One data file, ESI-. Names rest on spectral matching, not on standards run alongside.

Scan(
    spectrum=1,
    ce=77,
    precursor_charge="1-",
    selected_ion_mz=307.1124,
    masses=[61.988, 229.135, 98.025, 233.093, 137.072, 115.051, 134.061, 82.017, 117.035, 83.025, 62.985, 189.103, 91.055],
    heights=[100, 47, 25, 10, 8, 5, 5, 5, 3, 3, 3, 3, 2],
    ann=["", "C14H17N2O-", "C4H4NO2-", "C12H13N2O3-", "C7H9N2O-", "C4H7N2O2-", "C8H8NO-", "", "", "", "", "", ""]
)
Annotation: The ion is C15H19N2O3S-. Likely class: Carboxylic acids and derivatives. Confidence 0.93. Retention 3.3 min.

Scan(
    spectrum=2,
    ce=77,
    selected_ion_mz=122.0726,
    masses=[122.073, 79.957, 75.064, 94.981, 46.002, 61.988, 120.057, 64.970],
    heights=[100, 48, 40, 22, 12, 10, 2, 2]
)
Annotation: No annotation. Retention 3.3 min.

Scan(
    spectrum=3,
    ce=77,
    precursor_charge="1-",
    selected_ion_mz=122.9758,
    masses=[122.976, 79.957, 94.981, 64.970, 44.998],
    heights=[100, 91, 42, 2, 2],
    ann=["C2H3O4S- precursor", "", "CH3O3S-", "", ""]
)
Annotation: Ion C2H3O4S-, likely [M-H]- of C2H4O4S; structure open. Likely class: Organic sulfonic acids and derivatives. Confidence 1.00. Retention 3.3 min.
Candidates for C2H4O4S [M-H]-, with the chance of each: Sulfoacetaldehyde, O=CCS(=O)(=O)O, p=0.48; oxirane-2-sulfonic acid, O=S(=O)(O)C1CO1, p=0.04; none of these, p=0.48

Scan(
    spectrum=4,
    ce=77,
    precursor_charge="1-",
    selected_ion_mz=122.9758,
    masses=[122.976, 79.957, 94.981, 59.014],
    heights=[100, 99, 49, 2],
    ann=["C2H3O4S- precursor", "", "CH3O3S-", ""]
)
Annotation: Ion C2H3O4S-, likely [M-H]- of C2H4O4S; structure open. Likely class: Organic sulfonic acids and derivatives. Confidence 1.00. Retention 3.4 min.
Candidates for C2H4O4S [M-H]-, with the chance of each: Sulfoacetaldehyde, O=CCS(=O)(=O)O, p=0.48; oxirane-2-sulfonic acid, O=S(=O)(O)C1CO1, p=0.04; none of these, p=0.48

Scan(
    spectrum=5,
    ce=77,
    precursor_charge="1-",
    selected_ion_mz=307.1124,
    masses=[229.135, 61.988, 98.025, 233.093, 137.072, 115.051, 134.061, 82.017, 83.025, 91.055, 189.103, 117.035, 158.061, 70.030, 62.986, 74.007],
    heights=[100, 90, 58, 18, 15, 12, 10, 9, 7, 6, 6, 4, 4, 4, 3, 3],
    ann=["C14H17N2O-", "", "C4H4NO2-", "C12H13N2O3-", "C7H9N2O-", "C4H7N2O2-", "C8H8NO-", "", "C3H3N2O-", "C7H7-", "C11H13N2O-", "C8H5O-", "C10H8NO-", "C3H4NO-", "", ""]
)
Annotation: The ion is C15H19N2O3S-. Likely class: Carboxylic acids and derivatives. Confidence 0.93. Retention 3.4 min.

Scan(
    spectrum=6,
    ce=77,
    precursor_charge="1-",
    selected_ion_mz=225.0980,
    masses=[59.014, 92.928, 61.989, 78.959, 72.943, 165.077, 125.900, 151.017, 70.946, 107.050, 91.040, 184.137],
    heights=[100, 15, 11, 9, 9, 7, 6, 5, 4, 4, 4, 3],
    ann=["C2H3O2-", "", "", "", "", "C6H13O5-", "", "", "", "C7H7O-", "", ""]
)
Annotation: The ion is C8H17O7-. Confidence 1.00. Retention 3.3 min.

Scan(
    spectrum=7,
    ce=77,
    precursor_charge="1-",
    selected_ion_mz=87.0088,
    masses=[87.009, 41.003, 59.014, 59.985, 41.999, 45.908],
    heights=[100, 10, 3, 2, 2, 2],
    ann=["C3H3O3- precursor", "C2HO-", "C2H3O2-", "", "", ""]
)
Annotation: The ion is C3H3O3-. Confidence 1.00. Retention 3.3 min.

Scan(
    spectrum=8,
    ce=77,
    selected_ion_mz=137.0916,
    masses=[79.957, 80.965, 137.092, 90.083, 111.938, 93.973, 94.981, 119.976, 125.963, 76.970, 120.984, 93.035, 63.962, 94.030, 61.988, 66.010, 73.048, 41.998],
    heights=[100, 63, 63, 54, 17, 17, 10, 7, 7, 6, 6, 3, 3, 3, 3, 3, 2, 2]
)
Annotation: No confident match or formula. Retention 3.2 min.

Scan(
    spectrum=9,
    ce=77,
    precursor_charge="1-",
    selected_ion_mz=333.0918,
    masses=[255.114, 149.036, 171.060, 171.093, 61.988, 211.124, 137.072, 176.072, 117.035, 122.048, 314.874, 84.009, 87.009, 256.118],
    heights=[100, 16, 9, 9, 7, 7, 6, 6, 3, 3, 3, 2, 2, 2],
    ann=["C15H15N2O2-", "C7H5N2O2-", "C7H11N2OS-", "C11H11N2-", "", "C14H15N2-", "C7H9N2O-", "C10H10NO2-", "", "", "", "", "", ""]
)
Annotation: The ion is C16H17N2O4S-. Confidence 0.99. Retention 3.2 min.

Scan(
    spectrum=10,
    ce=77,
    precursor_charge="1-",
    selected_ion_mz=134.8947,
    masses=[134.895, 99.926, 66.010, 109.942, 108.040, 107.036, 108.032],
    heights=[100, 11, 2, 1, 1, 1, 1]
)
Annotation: No confident match or formula. Retention 3.4 min.

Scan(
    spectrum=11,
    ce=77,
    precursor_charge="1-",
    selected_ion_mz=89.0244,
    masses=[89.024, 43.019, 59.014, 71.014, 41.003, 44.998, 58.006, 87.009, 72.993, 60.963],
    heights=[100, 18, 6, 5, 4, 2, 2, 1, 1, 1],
    ann=["C3H5O3- precursor", "C2H3O-", "", "C3H3O2-", "C2HO-", "CHO2-", "", "", "", ""]
)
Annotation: Formula C3H6O3, ion [M-H]-. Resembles Lactic acid (CC(O)C(=O)O) but not peak for peak; possibly an isomer. Retention 3.2 min.

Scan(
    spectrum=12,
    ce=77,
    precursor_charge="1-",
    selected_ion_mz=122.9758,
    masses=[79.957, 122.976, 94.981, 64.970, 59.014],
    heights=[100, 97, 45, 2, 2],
    ann=["", "C2H3O4S- precursor", "CH3O3S-", "", ""]
)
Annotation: Ion C2H3O4S-, likely [M-H]- of C2H4O4S; structure open. Likely class: Organic sulfonic acids and derivatives. Confidence 1.00. Retention 3.2 min.
Candidates for C2H4O4S [M-H]-, with the chance of each: Sulfoacetaldehyde, O=CCS(=O)(=O)O, p=0.48; oxirane-2-sulfonic acid, O=S(=O)(O)C1CO1, p=0.04; none of these, p=0.48

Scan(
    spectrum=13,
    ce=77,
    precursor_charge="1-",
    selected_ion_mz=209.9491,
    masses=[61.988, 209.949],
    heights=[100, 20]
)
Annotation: No confident match or formula. Retention 3.3 min.

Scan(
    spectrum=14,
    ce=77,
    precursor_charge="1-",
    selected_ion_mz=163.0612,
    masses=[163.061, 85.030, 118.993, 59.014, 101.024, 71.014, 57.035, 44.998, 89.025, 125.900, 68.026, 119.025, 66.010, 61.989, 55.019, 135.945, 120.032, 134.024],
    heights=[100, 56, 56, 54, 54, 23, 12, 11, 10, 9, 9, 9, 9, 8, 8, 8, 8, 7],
    ann=["C6H11O5- precursor", "C4H5O2-", "", "C2H3O2-", "C4H5O3-", "C3H3O2-", "C3H5O-", "CHO2-", "C3H5O3-", "", "", "", "", "", "C3H3O-", "", "", ""]
)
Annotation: The ion is C6H11O5-. Confidence 1.00. Retention 3.3 min.

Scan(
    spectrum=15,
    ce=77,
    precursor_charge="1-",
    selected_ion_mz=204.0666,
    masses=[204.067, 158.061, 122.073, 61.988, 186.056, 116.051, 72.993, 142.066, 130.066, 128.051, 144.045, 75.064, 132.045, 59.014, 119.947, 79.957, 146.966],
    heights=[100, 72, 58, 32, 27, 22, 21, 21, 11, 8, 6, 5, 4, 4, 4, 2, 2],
    ann=["C11H10NO3- precursor", "C10H8NO-", "", "", "C11H8NO2-", "C8H6N-", "C2HO3-", "C10H8N-", "C9H8N-", "C9H6N-", "C9H6NO-", "", "C8H6NO-", "C2H3O2-", "", "", ""]
)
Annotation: The ion is C11H10NO3-. Likely class: Indoles and derivatives. Confidence 1.00. Retention 3.2 min.

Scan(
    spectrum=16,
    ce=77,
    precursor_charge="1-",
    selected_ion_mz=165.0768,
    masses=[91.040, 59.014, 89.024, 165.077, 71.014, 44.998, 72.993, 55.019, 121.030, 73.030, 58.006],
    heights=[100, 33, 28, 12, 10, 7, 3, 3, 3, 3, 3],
    ann=["C3H7O3-", "C2H3O2-", "C3H5O3-", "C6H13O5- precursor", "C3H3O2-", "CHO2-", "", "", "", "", ""]
)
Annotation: The ion is C6H13O5-. Confidence 1.00. Retention 3.4 min.

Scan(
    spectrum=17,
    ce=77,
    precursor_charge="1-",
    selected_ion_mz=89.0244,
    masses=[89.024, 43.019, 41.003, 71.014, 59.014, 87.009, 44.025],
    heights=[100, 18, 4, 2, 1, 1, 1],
    ann=["C3H5O3- precursor", "C2H3O-", "C2HO-", "C3H3O2-", "C2H3O2-", "", ""]
)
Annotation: The ion is C3H5O3-. Possibly formed in the source. Confidence 1.00. Retention 3.3 min.

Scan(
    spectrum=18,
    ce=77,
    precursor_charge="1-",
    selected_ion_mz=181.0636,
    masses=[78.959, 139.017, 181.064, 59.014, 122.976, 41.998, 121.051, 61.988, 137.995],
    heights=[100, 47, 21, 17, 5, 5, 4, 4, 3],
    ann=["O3P-", "C3H8O4P-", "C6H14O4P- precursor", "", "", "", "", "", ""]
)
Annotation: Ion C6H14O4P-, likely [M-H]- of C6H15O4P; structure open. Likely class: Organic phosphoric acids and derivatives. Confidence 1.00. Retention 3.2 min.
Candidates for C6H15O4P [M-H]-, with the chance of each: Diisopropylphosphate, CC(C)OP(=O)(O)OC(C)C, p=0.41; none of these, p=0.59

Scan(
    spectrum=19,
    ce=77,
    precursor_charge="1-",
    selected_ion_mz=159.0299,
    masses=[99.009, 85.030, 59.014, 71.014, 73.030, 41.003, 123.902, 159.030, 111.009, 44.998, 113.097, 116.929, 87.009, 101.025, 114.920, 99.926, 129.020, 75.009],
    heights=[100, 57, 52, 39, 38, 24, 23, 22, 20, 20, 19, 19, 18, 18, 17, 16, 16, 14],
    ann=["C4H3O3-", "C4H5O2-", "C2H3O2-", "C3H3O2-", "C3H5O2-", "C2HO-", "", "C6H7O5- precursor", "C5H3O3-", "CHO2-", "", "", "C3H3O3-", "C4H5O3-", "", "", "C5H5O4-", "C2H3O3-"]
)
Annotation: The ion is C6H7O5-. Confidence 1.00. Retention 3.2 min.

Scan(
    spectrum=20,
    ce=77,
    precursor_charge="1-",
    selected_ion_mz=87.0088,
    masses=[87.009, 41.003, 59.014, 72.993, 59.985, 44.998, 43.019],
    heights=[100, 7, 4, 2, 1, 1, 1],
    ann=["C3H3O3- precursor", "C2HO-", "C2H3O2-", "C2HO3-", "", "CHO2-", "C2H3O-"]
)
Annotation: The ion is C3H3O3-. Confidence 1.00. Retention 3.2 min.

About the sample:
Species: Mus musculus
Mass spectrometer: Thermo orbitrap exploris 240
Study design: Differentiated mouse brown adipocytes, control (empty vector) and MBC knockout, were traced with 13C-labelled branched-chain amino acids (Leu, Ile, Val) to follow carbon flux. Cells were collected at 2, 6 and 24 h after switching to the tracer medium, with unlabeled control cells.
Genotype: control (empty vector)
Treatment: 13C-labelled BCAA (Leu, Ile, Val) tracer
Material: differentiated brown adipocytes
Time: 24 h
Sample: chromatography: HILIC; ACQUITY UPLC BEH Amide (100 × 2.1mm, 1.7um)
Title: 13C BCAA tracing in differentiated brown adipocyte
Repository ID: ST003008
